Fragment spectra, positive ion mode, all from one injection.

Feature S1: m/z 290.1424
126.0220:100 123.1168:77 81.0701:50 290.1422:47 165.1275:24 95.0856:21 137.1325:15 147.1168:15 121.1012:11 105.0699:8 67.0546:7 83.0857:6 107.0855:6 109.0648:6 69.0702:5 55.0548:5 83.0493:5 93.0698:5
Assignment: The ion is C13H24NO4S+. Confidence 0.92. Observed at 148 s.
Annotated peaks: 290.1422: C13H24NO4S+ (precursor); 165.1275: C11H17O+; 147.1168: C11H15+; 137.1325: C10H17+; 126.0220: C2H8NO3S+; 123.1168: C9H15+; 121.1012: C9H13+; 109.0648: C7H9O+; 107.0855: C8H11+; 105.0699: C8H9+; 95.0856: C7H11+; 93.0698: C7H9+; 83.0857: C6H11+; 83.0493: C5H7O+; 81.0701: C6H9+; 69.0702: C5H9+; 67.0546: C5H7+; 55.0548: C4H7+

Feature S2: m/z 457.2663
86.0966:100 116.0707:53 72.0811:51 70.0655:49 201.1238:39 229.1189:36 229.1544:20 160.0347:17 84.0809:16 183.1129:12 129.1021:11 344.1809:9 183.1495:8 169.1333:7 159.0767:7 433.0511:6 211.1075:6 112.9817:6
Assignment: C21H37N4O7+; most likely C21H36N4O7 as [M+H]+. No structure assigned. Confidence 0.95. Observed at 158 s.
Annotated peaks: 344.1809: C15H26N3O6+; 229.1544: C11H21N2O3+; 229.1189: C10H17N2O4+; 211.1075: C10H15N2O3+; 201.1238: C9H17N2O3+; 183.1495: C10H19N2O+; 183.1129: C9H15N2O2+; 169.1333: C9H17N2O+; 160.0347: C4H6N3O4+; 159.0767: C6H11N2O3+; 129.1021: C6H13N2O+; 116.0707: C5H10NO2+; 86.0966: C5H12N+; 84.0809: C5H10N+; 72.0811: C4H10N+; 70.0655: C4H8N+

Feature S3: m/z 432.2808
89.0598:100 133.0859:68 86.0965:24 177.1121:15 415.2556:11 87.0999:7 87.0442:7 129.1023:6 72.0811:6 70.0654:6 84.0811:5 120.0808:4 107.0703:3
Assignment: The ion is C18H42NO10+. Confidence 1.00. Observed at 158 s.
Annotated peaks: 415.2556: C18H39O10+ (loss of NH3); 177.1121: C8H17O4+; 133.0859: C6H13O3+; 89.0598: C4H9O2+; 87.0442: C4H7O2+

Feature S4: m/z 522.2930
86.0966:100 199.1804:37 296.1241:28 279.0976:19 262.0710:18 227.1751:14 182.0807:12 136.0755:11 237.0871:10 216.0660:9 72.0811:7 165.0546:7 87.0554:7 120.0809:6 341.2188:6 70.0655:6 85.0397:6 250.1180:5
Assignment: C25H40N5O7+; most likely C25H39N5O7 as [M+H]+. No structure assigned. Class: Polypeptides. Confidence 1.00. Observed at 161 s.
Annotated peaks: 341.2188: C16H29N4O4+; 296.1241: C13H18N3O5+; 279.0976: C13H15N2O5+; 262.0710: C13H12NO5+; 250.1180: C12H16N3O3+; 237.0871: C11H13N2O4+; 227.1751: C12H23N2O2+; 216.0660: C12H10NO3+; 199.1804: C11H23N2O+; 182.0807: C9H12NO3+; 165.0546: C9H9O3+; 136.0755: C8H10NO+; 120.0809: C8H10N+; 87.0554: C3H7N2O+; 86.0966: C5H12N+; 85.0397: C3H5N2O+; 72.0811: C4H10N+; 70.0655: C4H8N+

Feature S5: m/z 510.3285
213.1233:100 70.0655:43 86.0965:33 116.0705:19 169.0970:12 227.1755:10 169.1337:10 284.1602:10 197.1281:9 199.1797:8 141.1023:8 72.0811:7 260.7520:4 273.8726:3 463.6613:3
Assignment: C25H44N5O6+; most likely C25H43N5O6 as [M+H]+. No structure assigned. Class: Polypeptides. Confidence 0.97. Observed at 164 s.
Structure candidates for C25H43N5O6 [M+H]+, most likely first: CC(C)CC(N)C(=O)NC(CC(C)C)C(=O)NC(C)C(=O)N1CCCC1C(=O)N1CCCC1C(=O)O (in silico) 0.06; CCC(C)C(N)C(=O)NC(C(=O)NC(C)C(=O)N1CCCC1C(=O)N1CCCC1C(=O)O)C(C)CC (in silico) 0.03; CCC(C)C(NC(=O)C(N)CC(C)C)C(=O)NC(C)C(=O)N1CCCC1C(=O)N1CCCC1C(=O)O (in silico) 0.03; not listed 0.88
Annotated peaks: 284.1602: C13H22N3O4+; 227.1755: C12H23N2O2+; 213.1233: C10H17N2O3+; 199.1797: C11H23N2O+; 197.1281: C10H17N2O2+; 169.1337: C9H17N2O+; 169.0970: C8H13N2O2+; 141.1023: C7H13N2O+; 116.0705: C5H10NO2+; 86.0965: C5H12N+; 72.0811: C4H10N+; 70.0655: C4H8N+

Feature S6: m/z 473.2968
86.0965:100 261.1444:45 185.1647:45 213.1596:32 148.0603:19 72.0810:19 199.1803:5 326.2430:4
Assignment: C22H41N4O7+; most likely C22H40N4O7 as [M+H]+. No structure assigned. Confidence 0.99. Observed at 165 s.
Annotated peaks: 326.2430: C17H32N3O3+; 261.1444: C11H21N2O5+; 213.1596: C11H21N2O2+; 199.1803: C11H23N2O+; 185.1647: C10H21N2O+; 148.0603: C5H10NO4+; 86.0965: C5H12N+; 72.0810: C4H10N+

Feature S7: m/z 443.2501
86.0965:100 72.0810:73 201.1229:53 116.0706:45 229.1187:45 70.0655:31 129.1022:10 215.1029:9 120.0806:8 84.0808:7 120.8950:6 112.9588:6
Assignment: C20H35N4O7+; most likely C20H34N4O7 as [M+H]+. No structure assigned. Confidence 0.97. Observed at 168 s.
Annotated peaks: 229.1187: C10H17N2O4+; 215.1029: C9H15N2O4+; 201.1229: C9H17N2O3+; 129.1022: C6H13N2O+; 120.0806: C8H10N+; 116.0706: C5H10NO2+; 86.0965: C5H12N+; 84.0808: C5H10N+; 72.0810: C4H10N+; 70.0655: C4H8N+

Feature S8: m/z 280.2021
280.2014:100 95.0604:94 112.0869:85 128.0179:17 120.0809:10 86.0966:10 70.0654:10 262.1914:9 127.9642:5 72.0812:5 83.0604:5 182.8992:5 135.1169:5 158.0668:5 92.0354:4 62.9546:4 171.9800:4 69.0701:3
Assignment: Best ion formula, uncertain: C15H26N3O2+. Confidence 0.74. Observed at 170 s.
Annotated peaks: 280.2014: C15H26N3O2+ (precursor); 262.1914: C15H24N3O+ (loss of H2O); 135.1169: C10H15+; 120.0809: C8H10N+; 112.0869: C5H10N3+; 95.0604: C5H7N2+; 86.0966: C5H12N+; 83.0604: C4H7N2+; 72.0812: C4H10N+; 70.0654: C4H8N+

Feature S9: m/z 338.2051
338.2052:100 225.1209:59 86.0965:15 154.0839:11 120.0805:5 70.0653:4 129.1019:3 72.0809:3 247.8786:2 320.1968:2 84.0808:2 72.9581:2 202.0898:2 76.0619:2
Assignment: C15H29N3NaO4+; most likely C15H29N3O4 as [M+Na]+. No structure assigned. Confidence 0.95. Observed at 170 s.
Annotated peaks: 338.2052: C15H29N3NaO4+ (precursor); 225.1209: C9H18N2NaO3+; 154.0839: C6H13NNaO2+; 129.1019: C6H13N2O+; 120.0805: C8H10N+; 86.0965: C5H12N+; 72.0809: C4H10N+; 70.0653: C4H8N+

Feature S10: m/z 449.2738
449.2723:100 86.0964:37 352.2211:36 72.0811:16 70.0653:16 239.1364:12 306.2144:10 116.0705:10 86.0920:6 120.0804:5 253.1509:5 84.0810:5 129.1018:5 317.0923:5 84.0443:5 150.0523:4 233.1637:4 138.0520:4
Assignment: C21H38N4NaO5+; most likely C21H38N4O5 as [M+Na]+. No structure assigned. Another ion of the same compound would help confirm this. Confidence 0.91. Observed at 173 s.
Annotated peaks: 449.2723: C21H38N4NaO5+ (precursor); 352.2211: C16H31N3NaO4+ (loss of C5H7NO); 306.2144: C15H29N3NaO2+; 253.1509: C8H21N4O5+; 239.1364: C10H20N2NaO3+; 233.1637: C14H21N2O+; 150.0523: C6H9NNaO2+; 138.0520: C5H9NNaO2+; 129.1018: C6H13N2O+; 120.0804: C8H10N+; 116.0705: C5H10NO2+; 86.0964: C5H12N+; 84.0810: C5H10N+; 84.0443: C4H6NO+; 72.0811: C4H10N+; 70.0653: C4H8N+

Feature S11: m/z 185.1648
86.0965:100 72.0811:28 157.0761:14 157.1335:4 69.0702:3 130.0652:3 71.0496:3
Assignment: The ion is C10H21N2O+. Confidence 1.00. Observed at 175 s.
Annotated peaks: 86.0965: C5H12N+ (loss of C5H9NO); 72.0811: C4H10N+

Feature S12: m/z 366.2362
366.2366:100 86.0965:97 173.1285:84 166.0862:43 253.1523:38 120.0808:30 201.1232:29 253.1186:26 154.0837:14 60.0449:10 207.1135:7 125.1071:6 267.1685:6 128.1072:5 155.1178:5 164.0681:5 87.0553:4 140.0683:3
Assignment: C17H33N3NaO4+; most likely C17H33N3O4 as [M+Na]+. No structure assigned. Confidence 0.95. Observed at 176 s.
Annotated peaks: 366.2366: C17H33N3NaO4+ (precursor); 267.1685: C12H24N2NaO3+ (loss of C5H9NO); 253.1523: C11H22N2NaO3+; 201.1232: C9H17N2O3+; 173.1285: C8H17N2O2+; 166.0862: C9H12NO2+; 164.0681: C7H11NNaO2+; 155.1178: C8H15N2O+; 154.0837: C6H13NNaO2+; 128.1072: C7H14NO+; 125.1071: C7H13N2+; 120.0808: C8H10N+; 87.0553: C3H7N2O+; 86.0965: C5H12N+; 60.0449: C2H6NO+

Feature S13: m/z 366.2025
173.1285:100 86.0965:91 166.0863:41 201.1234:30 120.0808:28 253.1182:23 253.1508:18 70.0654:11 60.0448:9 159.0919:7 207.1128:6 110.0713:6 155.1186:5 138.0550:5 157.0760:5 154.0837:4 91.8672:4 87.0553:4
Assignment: C18H28N3O5+; most likely C18H27N3O5 as [M+H]+. No structure assigned. Class: Polypeptides. Confidence 0.97. Observed at 178 s.
Structure candidates for C18H27N3O5 [M+H]+, most likely first: Ile-Ser-Phe, CCC(C)C(N)C(=O)NC(CO)C(=O)NC(Cc1ccccc1)C(=O)O 0.50; Leu-Ser-Phe, CC(C)CC(N)C(=O)NC(CO)C(=O)NC(Cc1ccccc1)C(=O)O 0.12; not listed 0.38
Annotated peaks: 253.1182: C12H17N2O4+; 207.1128: C11H15N2O2+; 201.1234: C9H17N2O3+; 173.1285: C8H17N2O2+; 166.0863: C9H12NO2+; 159.0919: C10H11N2+; 157.0760: C10H9N2+; 155.1186: C8H15N2O+; 138.0550: C7H8NO2+; 120.0808: C8H10N+; 110.0713: C5H8N3+; 87.0553: C3H7N2O+; 86.0965: C5H12N+; 70.0654: C4H8N+; 60.0448: C2H6NO+

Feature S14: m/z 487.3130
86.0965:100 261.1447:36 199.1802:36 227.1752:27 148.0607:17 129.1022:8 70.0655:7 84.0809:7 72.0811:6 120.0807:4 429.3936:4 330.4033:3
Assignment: C23H43N4O7+; most likely C23H42N4O7 as [M+H]+. No structure assigned. Confidence 0.99. Observed at 178 s.
Annotated peaks: 261.1447: C11H21N2O5+; 227.1752: C12H23N2O2+; 199.1802: C11H23N2O+; 148.0607: C5H10NO4+; 129.1022: C6H13N2O+; 86.0965: C5H12N+; 84.0809: C5H10N+; 72.0811: C4H10N+; 70.0655: C4H8N+

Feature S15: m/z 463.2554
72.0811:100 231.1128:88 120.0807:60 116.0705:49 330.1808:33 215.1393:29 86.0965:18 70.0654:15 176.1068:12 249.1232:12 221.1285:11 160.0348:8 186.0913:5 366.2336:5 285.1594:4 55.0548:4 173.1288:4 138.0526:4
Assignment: C23H35N4O6+; most likely C23H34N4O6 as [M+H]+. No structure assigned. Confidence 0.96. Observed at 180 s.
Structure candidates for C23H34N4O6 [M+H]+, most likely first: CC(C)C(NC(=O)C(NC(=O)C(N)Cc1ccccc1)C(C)O)C(=O)N1CCCC1C(=O)O (in silico) 0.15; not listed 0.85
Annotated peaks: 330.1808: C18H24N3O3+; 285.1594: C17H21N2O2+; 249.1232: C13H17N2O3+; 231.1128: C13H15N2O2+; 221.1285: C12H17N2O2+; 215.1393: C10H19N2O3+; 186.0913: C12H12NO+; 176.1068: C11H14NO+; 160.0348: C4H6N3O4+; 120.0807: C8H10N+; 116.0705: C5H10NO2+; 86.0965: C5H12N+; 72.0811: C4H10N+; 70.0654: C4H8N+; 55.0548: C4H7+

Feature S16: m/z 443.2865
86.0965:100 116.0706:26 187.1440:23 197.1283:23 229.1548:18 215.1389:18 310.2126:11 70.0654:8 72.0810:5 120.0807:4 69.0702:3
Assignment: C21H39N4O6+; most likely C21H38N4O6 as [M+H]+. No structure assigned. Confidence 0.96. Observed at 182 s.
Structure candidates for C21H38N4O6 [M+H]+, most likely first: CCC(C)C(NC(=O)C(N)C(C)O)C(=O)NC(C(=O)N1CCCC1C(=O)O)C(C)CC (in silico) 0.07; CCC(C)C(NC(=O)C(N)C(C)O)C(=O)NC(CC(C)C)C(=O)N1CCCC1C(=O)O (in silico) 0.04; not listed 0.89
Annotated peaks: 310.2126: C16H28N3O3+; 229.1548: C11H21N2O3+; 215.1389: C10H19N2O3+; 197.1283: C10H17N2O2+; 187.1440: C9H19N2O2+; 116.0706: C5H10NO2+; 86.0965: C5H12N+; 72.0810: C4H10N+; 70.0654: C4H8N+

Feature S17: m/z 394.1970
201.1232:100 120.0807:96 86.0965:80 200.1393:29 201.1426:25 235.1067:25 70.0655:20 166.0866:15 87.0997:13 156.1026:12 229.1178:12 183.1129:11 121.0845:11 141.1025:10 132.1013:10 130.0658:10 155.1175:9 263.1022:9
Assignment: C19H28N3O6+; most likely C19H27N3O6 as [M+H]+. No structure assigned. Class: Polypeptides. Confidence 0.94. Observed at 182 s.
Structure candidates for C19H27N3O6 [M+H]+, most likely first: Asp-Ile-Phe, CCC(C)C(NC(=O)C(N)CC(=O)O)C(=O)NC(Cc1ccccc1)C(=O)O 0.52; Asp-Leu-Phe, CC(C)CC(NC(=O)C(N)CC(=O)O)C(=O)NC(Cc1ccccc1)C(=O)O 0.07; not listed 0.41
Annotated peaks: 263.1022: C13H15N2O4+; 235.1067: C12H15N2O3+; 229.1178: C10H17N2O4+; 201.1232: C9H17N2O3+; 200.1393: C9H18N3O2+; 183.1129: C9H15N2O2+; 166.0866: C9H12NO2+; 156.1026: C8H14NO2+; 155.1175: C8H15N2O+; 141.1025: C7H13N2O+; 132.1013: C6H14NO2+; 130.0658: C9H8N+; 120.0807: C8H10N+; 86.0965: C5H12N+; 70.0655: C4H8N+

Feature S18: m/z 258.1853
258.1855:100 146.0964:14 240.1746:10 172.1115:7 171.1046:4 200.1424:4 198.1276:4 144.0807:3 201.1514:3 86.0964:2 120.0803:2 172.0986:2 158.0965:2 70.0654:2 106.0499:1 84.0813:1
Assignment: The ion is C17H24NO+. Confidence 0.99. Observed at 185 s.
Annotated peaks: 258.1855: C17H24NO+ (precursor); 240.1746: C17H22N+ (loss of H2O); 201.1514: C14H19N+•; 200.1424: C14H18N+ (loss of C3H6O); 198.1276: C14H16N+ (loss of C3H8O); 172.1115: C12H14N+ (loss of C5H10O); 171.1046: C12H13N+•; 158.0965: C11H12N+; 146.0964: C10H12N+; 144.0807: C10H10N+; 120.0803: C8H10N+; 86.0964: C5H12N+; 84.0813: C5H10N+; 70.0654: C4H8N+

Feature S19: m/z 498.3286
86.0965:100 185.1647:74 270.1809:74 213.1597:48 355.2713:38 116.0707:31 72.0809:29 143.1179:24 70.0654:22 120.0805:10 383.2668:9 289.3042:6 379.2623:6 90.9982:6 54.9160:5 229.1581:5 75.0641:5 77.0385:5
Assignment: C24H44N5O6+; most likely C24H43N5O6 as [M+H]+. No structure assigned. Class: Polypeptides. Confidence 0.94. Observed at 189 s.
Annotated peaks: 355.2713: C18H35N4O3+; 270.1809: C13H24N3O3+; 229.1581: C16H21O+; 213.1597: C11H21N2O2+; 185.1647: C10H21N2O+; 143.1179: C7H15N2O+; 120.0805: C8H10N+; 116.0707: C5H10NO2+; 86.0965: C5H12N+; 77.0385: C6H5+; 72.0809: C4H10N+; 70.0654: C4H8N+

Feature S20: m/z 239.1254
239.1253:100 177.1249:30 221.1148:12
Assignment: The ion is C11H20NaO4+. Confidence 0.99. Observed at 190 s.
Annotated peaks: 239.1253: C11H20NaO4+ (precursor); 221.1148: C11H18NaO3+ (loss of H2O); 177.1249: C10H18NaO+ (loss of CH2O3)

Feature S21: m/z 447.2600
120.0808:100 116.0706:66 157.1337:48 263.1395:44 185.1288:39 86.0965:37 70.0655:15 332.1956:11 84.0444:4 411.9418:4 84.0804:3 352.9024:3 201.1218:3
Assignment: C23H35N4O5+; most likely C23H34N4O5 as [M+H]+. No structure assigned. Class: Polypeptides. Confidence 0.99. Observed at 191 s.
Annotated peaks: 332.1956: C18H26N3O3+; 263.1395: C14H19N2O3+; 185.1288: C9H17N2O2+; 157.1337: C8H17N2O+; 120.0808: C8H10N+; 116.0706: C5H10NO2+; 86.0965: C5H12N+; 70.0655: C4H8N+

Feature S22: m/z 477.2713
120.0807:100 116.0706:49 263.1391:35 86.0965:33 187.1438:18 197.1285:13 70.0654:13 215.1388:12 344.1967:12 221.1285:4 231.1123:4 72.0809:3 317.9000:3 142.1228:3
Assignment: C24H37N4O6+; most likely C24H36N4O6 as [M+H]+. No structure assigned. Class: Polypeptides. Confidence 0.96. Observed at 193 s.
Structure candidates for C24H36N4O6 [M+H]+, most likely first: CCC(C)C(NC(=O)C(N)C(C)O)C(=O)NC(Cc1ccccc1)C(=O)N1CCCC1C(=O)O (in silico) 0.19; CC(C)CC(NC(=O)C(N)C(C)O)C(=O)NC(Cc1ccccc1)C(=O)N1CCCC1C(=O)O (in silico) 0.03; not listed 0.78
Annotated peaks: 344.1967: C19H26N3O3+; 263.1391: C14H19N2O3+; 215.1388: C10H19N2O3+; 197.1285: C10H17N2O2+; 187.1438: C9H19N2O2+; 120.0807: C8H10N+; 116.0706: C5H10NO2+; 86.0965: C5H12N+; 70.0654: C4H8N+

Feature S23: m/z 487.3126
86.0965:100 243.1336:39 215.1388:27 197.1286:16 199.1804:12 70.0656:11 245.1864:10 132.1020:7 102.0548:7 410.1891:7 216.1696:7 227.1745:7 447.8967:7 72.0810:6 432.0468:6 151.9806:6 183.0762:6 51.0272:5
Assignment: C23H43N4O7+; most likely C23H42N4O7 as [M+H]+. No structure assigned. Confidence 0.91. Observed at 201 s.
Annotated peaks: 245.1864: C12H25N2O3+; 243.1336: C11H19N2O4+; 227.1745: C12H23N2O2+; 215.1388: C10H19N2O3+; 199.1804: C11H23N2O+; 197.1286: C10H17N2O2+; 183.0762: C8H11N2O3+; 132.1020: C6H14NO2+; 102.0548: C4H8NO2+; 86.0965: C5H12N+; 72.0810: C4H10N+; 70.0656: C4H8N+

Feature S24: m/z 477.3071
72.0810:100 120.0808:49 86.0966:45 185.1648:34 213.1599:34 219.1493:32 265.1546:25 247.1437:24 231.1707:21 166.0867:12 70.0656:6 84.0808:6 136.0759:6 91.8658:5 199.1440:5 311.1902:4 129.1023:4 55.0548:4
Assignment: C25H41N4O5+; most likely C25H40N4O5 as [M+H]+. No structure assigned. Class: Polypeptides. Confidence 0.96. Observed at 209 s.
Structure candidates for C25H40N4O5 [M+H]+, most likely first: CCC(C)C(N)C(=O)NC(C(=O)NC(C(=O)NC(Cc1ccccc1)C(=O)O)C(C)C)C(C)C (in silico) 0.19; CC(C)CC(N)C(=O)NC(C(=O)NC(C(=O)NC(Cc1ccccc1)C(=O)O)C(C)C)C(C)C (in silico) 0.03; not listed 0.78
Annotated peaks: 265.1546: C14H21N2O3+; 247.1437: C14H19N2O2+; 231.1707: C11H23N2O3+; 219.1493: C13H19N2O+; 213.1599: C11H21N2O2+; 199.1440: C10H19N2O2+; 185.1648: C10H21N2O+; 166.0867: C9H12NO2+; 136.0759: C8H10NO+; 129.1023: C6H13N2O+; 120.0808: C8H10N+; 86.0966: C5H12N+; 84.0808: C5H10N+; 72.0810: C4H10N+; 70.0656: C4H8N+; 55.0548: C4H7+

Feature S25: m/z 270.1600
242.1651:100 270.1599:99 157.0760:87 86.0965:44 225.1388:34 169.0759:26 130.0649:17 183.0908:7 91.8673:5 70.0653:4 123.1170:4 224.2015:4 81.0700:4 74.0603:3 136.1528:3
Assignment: The ion is C16H20N3O+. Confidence 0.99. Observed at 211 s.
Annotated peaks: 270.1599: C16H20N3O+ (precursor); 242.1651: C15H20N3+ (loss of CO); 225.1388: C15H17N2+ (loss of CH3NO); 183.0908: C12H11N2+ (loss of C4H9NO); 169.0759: C11H9N2+; 157.0760: C10H9N2+; 130.0649: C9H8N+; 123.1170: C9H15+; 86.0965: C5H12N+; 81.0700: C6H9+; 70.0653: C4H8N+

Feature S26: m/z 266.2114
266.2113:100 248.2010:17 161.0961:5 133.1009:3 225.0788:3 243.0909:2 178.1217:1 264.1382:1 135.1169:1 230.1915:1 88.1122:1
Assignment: The ion is C16H28NO2+. Confidence 0.96. Observed at 212 s.
Structure candidates for C16H27NO2 [M+H]+, most likely first: CC1CC2C(O)C(O)C3CCCN4CCCC2C34C1 0.12; CC1CC2CC(O)C3CCCN4CC(O)CC2C34C1 0.09; CC1CC23C4CCCN2CCCC3C(CC4O)C1O 0.05; CC1CC2CC(O)C3CCCN4CCC(O)C2C34C1 (in silico) 0.03; not listed 0.71
Annotated peaks: 266.2113: C16H28NO2+ (precursor); 248.2010: C16H26NO+ (loss of H2O); 230.1915: C16H24N+ (loss of 2 H2O); 178.1217: C11H16NO+ (loss of C5H12O); 135.1169: C10H15+; 133.1009: C10H13+; 88.1122: C5H14N+

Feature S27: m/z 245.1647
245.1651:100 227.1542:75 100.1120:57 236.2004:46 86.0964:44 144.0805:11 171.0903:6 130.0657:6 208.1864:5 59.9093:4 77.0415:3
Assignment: C15H21N2O+; most likely C15H20N2O as [M+H]+. No structure assigned. Confidence 0.95. Observed at 212 s.
Structure candidates for C15H20N2O [M+H]+, most likely first: 1-(1H-indol-3-yl)-2-(3-methylbutylamino)ethanone, CC(C)CCNCC(=O)c1c[nH]c2ccccc12 0.50; 1-(1H-indol-3-yl)-2-(pentylamino)ethanone, CCCCCNCC(=O)c1c[nH]c2ccccc12 0.19; not listed 0.31
Annotated peaks: 245.1651: C15H21N2O+ (precursor); 227.1542: C15H19N2+ (loss of H2O); 144.0805: C10H10N+; 130.0657: C9H8N+; 100.1120: C6H14N+; 86.0964: C5H12N+

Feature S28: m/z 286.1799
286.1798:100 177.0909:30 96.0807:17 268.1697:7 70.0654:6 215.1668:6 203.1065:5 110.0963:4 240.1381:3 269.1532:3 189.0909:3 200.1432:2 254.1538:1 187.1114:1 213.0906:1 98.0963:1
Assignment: The ion is C18H24NO2+. Confidence 0.98. Observed at 213 s.
Annotated peaks: 286.1798: C18H24NO2+ (precursor); 269.1532: C18H21O2+ (loss of NH3); 268.1697: C18H22NO+ (loss of H2O); 254.1538: C17H20NO+ (loss of CH4O); 240.1381: C16H18NO+ (loss of C2H6O); 215.1668: C15H21N+•; 203.1065: C13H15O2+ (loss of C5H9N); 200.1432: C14H18N+ (loss of C4H6O2); 189.0909: C12H13O2+ (loss of C6H11N); 187.1114: C13H15O+ (loss of C5H9NO); 177.0909: C11H13O2+; 110.0963: C7H12N+; 96.0807: C6H10N+; 70.0654: C4H8N+

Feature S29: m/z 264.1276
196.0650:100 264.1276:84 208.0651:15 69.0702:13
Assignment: C12H18N5S+; most likely C12H17N5S as [M+H]+. No structure assigned. Confidence 0.96. Observed at 221 s.
Structure candidates for C12H17N5S [M+H]+, most likely first: CSc1nc(NCC=C(C)C)c2ncn(C)c2n1 0.50; CSc1nc(NCC=C(C)C)c2c(ncn2C)n1 0.09; CSc1nc(NCC=C(C)C)c2n[nH]c(C)c2n1 0.03; not listed 0.38
Annotated peaks: 264.1276: C12H18N5S+ (precursor); 208.0651: C8H10N5S+ (loss of C4H8); 196.0650: C7H10N5S+ (loss of C5H8); 69.0702: C5H9+

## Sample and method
Source given for the study: environmental samples
Instrument: Q Exactive
Sample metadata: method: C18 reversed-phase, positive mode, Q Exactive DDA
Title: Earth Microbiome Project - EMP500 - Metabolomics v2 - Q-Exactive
